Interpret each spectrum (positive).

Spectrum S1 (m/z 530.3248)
95.0865	24	C7H11+
133.1013	20	C10H13+
142.0327	18
145.1003	16
159.1208	32
184.0744	15	C5H15NO4P+
216.0648	22
297.2577	17	C22H33+
315.2707	24	C22H35O+
358.3149	35
389.3068	373	C25H41O3+ loss of C2H8NO4P
390.3090	137
469.2694	23
487.2882	51
512.3148	197	C27H47NO6P+ loss of H2O
513.3168	71
528.3875	17
530.3237	999	C27H49NO7P+ precursor
Annotation: Lipid LPE 22:4 (C27H48NO7P, [M+H]+); chains and positions are not fixed. Eluted at 265 s.

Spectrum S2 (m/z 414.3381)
84.0516	22
91.0570	44
117.0665	22
119.0852	49	C9H11+
129.0752	40
131.0873	22	C10H11+
141.0709	35	C11H9+
143.0856	26	C11H11+
173.1323	26	C13H17+
194.0492	35
313.2134	37
355.2647	209	C24H35O2+ loss of C3H9N
356.2747	60	C24H36O2+•
383.0211	21
394.2986	22
399.3278	22
412.3439	47
414.3390	999	C27H44NO2+ precursor
Annotation: The ion is C27H44NO2+. Eluted at 266 s.

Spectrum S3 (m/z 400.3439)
85.0281	179	C4H5O2+
144.1032	13	C7H14NO2+
239.2395	9	C16H31O+ loss of C7H15NO3
341.2702	43	C20H37O4+ loss of C3H9N
342.2758	8
400.3439	999	C23H46NO4+ precursor
Annotation: Level 3: CAR 16:0 | C23H45NO4 | [M+H]+. Branching and the place of the chain on the backbone are not determined. Eluted at 268 s.

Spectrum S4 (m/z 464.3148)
82.0645	10
109.0991	13
155.0116	26	C3H8O5P+
173.0261	31
198.0587	29
292.2573	17
292.3015	235	C20H38N+ loss of C3H9O6P
293.2523	12
293.3043	50
303.1008	12
310.3113	81	C20H40NO+ loss of C3H7O5P
311.3142	38
390.2769	50	C20H41NO4P+ loss of C3H6O2
391.2793	12
446.2535	17
446.3023	90	C23H45NO5P+ loss of H2O
450.2919	12
464.3150	999	C23H47NO6P+ precursor
Annotation: [M+H]+ of C23H46NO6P. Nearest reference: LPE O-18:2; the fit is partial. Eluted at 268 s.

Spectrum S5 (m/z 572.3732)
88.0365	31
104.1072	222	C5H14NO+
125.0004	67	C2H6O4P+
184.0746	643	C5H15NO4P+
258.1080	54
315.2718	36	C22H35O+
389.3125	56
390.3021	30	C24H40NO3+ loss of C6H15O4P
487.2797	26
554.3613	67	C30H53NO6P+ loss of H2O
555.3610	37
556.3077	28
572.3722	999	C30H55NO7P+ precursor
Annotation: Fragments are those of a lysophosphatidylcholine. Mass fits LPC 22:4, C30H54NO7P, as [M+H]+. Eluted at 268 s.

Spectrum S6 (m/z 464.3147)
98.9853	25
142.0288	24
155.0121	55	C3H8O5P+
173.0244	43
198.0554	30
292.3013	500	C20H38N+ loss of C3H9O6P
293.3053	76
310.3122	162	C20H40NO+ loss of C3H7O5P
311.3122	37
390.2788	21	C20H41NO4P+ loss of C3H6O2
446.3055	54	C23H45NO5P+ loss of H2O
464.3151	999	C23H47NO6P+ precursor
Annotation: Tentative: LPE O-18:2 (C23H46NO6P, [M+H]+). Eluted at 269 s.

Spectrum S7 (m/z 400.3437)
85.0279	168	C4H5O2+
86.0310	7
144.1020	8	C7H14NO2+
239.2365	7	C16H31O+ loss of C7H15NO3
341.2699	33	C20H37O4+ loss of C3H9N
342.2711	7
400.3436	999	C23H46NO4+ precursor
Annotation: Lipid: CAR 16:0 (C23H45NO4, [M+H]+). Eluted at 270 s.

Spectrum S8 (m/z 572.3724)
104.1066	173	C5H14NO+
125.0008	83	C2H6O4P+
184.0742	882	C5H15NO4P+
185.0794	51
389.3084	56	C25H41O3+ loss of C5H14NO4P
572.3732	999	C30H55NO7P+ precursor
Annotation: lysophosphatidylcholine; LPC 22:4; C30H54NO7P; [M+H]+. Eluted at 270 s.

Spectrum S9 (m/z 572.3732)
104.1063	95	C5H14NO+
124.9994	30	C2H6O4P+
184.0744	514	C5H15NO4P+
185.0765	89
389.3094	37
526.5031	24
527.0151	43
572.3719	999	C30H55NO7P+ precursor
Annotation: Lipid: LPC 22:4 (C30H54NO7P, [M+H]+). Eluted at 271 s.

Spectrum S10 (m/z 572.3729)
86.0940	75
104.1061	209
124.9990	70
140.0700	147	C7H10NO2+
173.0911	72
173.1316	72
177.1300	70
184.0758	716	C12H10NO+
185.0772	88
209.7654	79
222.8997	64
251.0446	86
277.0566	70
311.9796	75
333.2935	68
336.1325	68
554.3801	101
572.3716	999	C30H55NO7P+ precursor
Annotation: LPC 22:4, C30H54NO7P, [M+H]+; lysophosphatidylcholine by its class-specific fragments. The chain is known only by its carbons and double bonds. Eluted at 273 s.

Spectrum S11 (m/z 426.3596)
79.0536	14	C6H7+
85.0291	303	C4H5O2+
111.0776	16
153.1343	15
201.1634	15	C15H21+
228.9692	15
235.0818	16
285.1630	14
323.0050	15
337.2068	22
345.2189	16
367.2871	37	C22H39O4+ loss of C3H9N
370.0864	14
370.1214	18
376.2059	17
424.2368	21
424.3211	15
426.3572	999	C25H48NO4+ precursor
Annotation: The ion is C25H48NO4+. Eluted at 280 s.

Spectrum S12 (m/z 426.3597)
85.0284	227	C4H5O2+
85.0992	10
125.0980	11
144.1020	17	C7H14NO2+
149.1317	11
276.9186	9
367.2877	41	C22H39O4+ loss of C3H9N
426.3588	999	C25H48NO4+ precursor
Annotation: acylcarnitine; CAR 18:1; C25H47NO4; [M+H]+. Eluted at 281 s.

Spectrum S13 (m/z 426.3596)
85.0285	259	C4H5O2+
144.1047	11
265.2512	15
367.2851	47	C22H39O4+ loss of C3H9N
426.3596	999	C25H48NO4+ precursor
Annotation: The ion is C25H48NO4+. Eluted at 282 s.

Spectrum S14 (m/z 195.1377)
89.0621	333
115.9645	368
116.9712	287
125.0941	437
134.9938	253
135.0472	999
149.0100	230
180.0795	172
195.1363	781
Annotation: Not annotated. Eluted at 288 s.

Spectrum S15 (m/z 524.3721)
184.0741	999	C5H15NO4P+
185.0771	47
524.3730	738	C26H55NO7P+ precursor
Annotation: The ion is C26H55NO7P+. Eluted at 292 s.

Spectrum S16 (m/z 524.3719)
125.0010	48	C2H6O4P+
184.0743	999	C5H15NO4P+
185.0766	71
341.3060	101	C21H41O3+ loss of C5H14NO4P
524.3719	790	C26H55NO7P+ precursor
Annotation: The ion is C26H55NO7P+. Eluted at 293 s.

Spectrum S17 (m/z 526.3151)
88.0394	108	C3H6NO2+
106.0500	185	C3H8NO3+
124.9998	44	C2H6O4P+
155.0105	73	C3H8O5P+
173.0220	84	C3H10O6P+
184.0740	617	C5H15NO4P+
185.0768	41
341.3065	999	C21H41O3+ loss of C3H8NO6P
342.3099	230
354.3007	86	C21H40NO3+ loss of C3H9O6P
421.2720	148	C21H42O6P+ loss of C3H7NO3
508.3076	162	C24H47NO8P+ loss of H2O
509.3092	40
524.3718	223
526.3140	301	C24H49NO9P+ precursor
Annotation: Lipid LPS 18:0 (C24H48NO9P, [M+H]+); chains and positions are not fixed. Eluted at 295 s.

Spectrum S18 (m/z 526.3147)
88.0392	94	C3H6NO2+
106.0502	180	C3H8NO3+
155.0124	80
173.0216	97	C3H10O6P+
184.0739	357	C5H15NO4P+
341.3060	999	C21H41O3+ loss of C3H8NO6P
342.3106	201
354.3041	134	C21H40NO3+ loss of C3H9O6P
421.2714	171	C21H42O6P+ loss of C3H7NO3
508.3063	221	C24H47NO8P+ loss of H2O
524.3723	138
526.3152	440	C24H49NO9P+ precursor
Annotation: Lipid LPS 18:0 (C24H48NO9P, [M+H]+); chains and positions are not fixed. Eluted at 297 s.

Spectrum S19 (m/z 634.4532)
85.1012	27	C6H13+
89.0591	91	C4H9O2+
121.0665	29	C8H9O+
133.0863	187	C6H13O3+
135.0807	23	C9H11O+
147.0807	55	C10H11O+
165.0936	39
177.1160	65	C11H15NO+•
178.1166	22
209.1248	37
247.2060	170	C17H27O+
248.2153	27	C17H28O+•
291.2328	156	C19H31O2+
292.2364	22
335.2525	20
617.4252	182	C33H61O10+ loss of NH3
618.4262	37
634.4531	999	C33H64NO10+ precursor
Annotation: The ion is C33H64NO10+. Eluted at 298 s.

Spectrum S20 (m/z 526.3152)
88.0393	120	C3H6NO2+
106.0506	225	C3H8NO3+
155.0114	75	C3H8O5P+
173.0217	68	C3H10O6P+
184.0739	83	C5H15NO4P+
260.0557	49
341.3059	999	C21H41O3+ loss of C3H8NO6P
342.3102	268
354.3018	103	C21H40NO3+ loss of C3H9O6P
421.2709	204	C21H42O6P+ loss of C3H7NO3
422.2736	48
508.3055	222	C24H47NO8P+ loss of H2O
509.3084	57
523.3002	45
524.3687	62
526.3145	445	C24H49NO9P+ precursor
Annotation: Lipid LPS 18:0 (C24H48NO9P, [M+H]+); chains and positions are not fixed. Eluted at 299 s.

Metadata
Sample origin: Mus musculus
Instrument: maXis
Material: brain
Treatment: poly I:C, no Streptococcus
Data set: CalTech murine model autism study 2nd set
